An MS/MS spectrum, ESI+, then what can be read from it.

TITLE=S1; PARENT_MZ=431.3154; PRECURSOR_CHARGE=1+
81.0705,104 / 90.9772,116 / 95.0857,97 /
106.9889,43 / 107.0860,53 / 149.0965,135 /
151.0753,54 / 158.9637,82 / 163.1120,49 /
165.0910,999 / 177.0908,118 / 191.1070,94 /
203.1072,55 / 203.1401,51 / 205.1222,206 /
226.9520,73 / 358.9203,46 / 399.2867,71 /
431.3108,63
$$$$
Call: The ion is C27H43O4+. Likely class: Prenol lipids. (p = 0.98). tR 476 s.
Assigned peaks: 81.0705 C6H9+ | 95.0857 C7H11+ | 107.0860 C8H11+ | 149.0965 C10H13O+ | 151.0753 C9H11O2+ | 163.1120 C11H15O+ | 165.0910 C10H13O2+ | 177.0908 C11H13O2+ | 191.1070 C12H15O2+ | 203.1072 C13H15O2+ | 205.1222 C13H17O2+

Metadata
Organism or sample type: Rattus norvegicus
Instrument: Q Exactive
Preparation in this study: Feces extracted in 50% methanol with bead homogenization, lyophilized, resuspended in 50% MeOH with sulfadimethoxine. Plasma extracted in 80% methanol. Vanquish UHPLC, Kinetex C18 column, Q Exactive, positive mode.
Time: time point 2
Material: feces
Method: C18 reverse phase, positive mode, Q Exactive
Strain: Sprague Dawley
Extract: methanol-water methanol-water (1:1)
Latitude and longitude as deposited: 42.06 N, 87.67 W
Treatment: control diet
Project: ONR Primary - Stool and Plasma
Tags: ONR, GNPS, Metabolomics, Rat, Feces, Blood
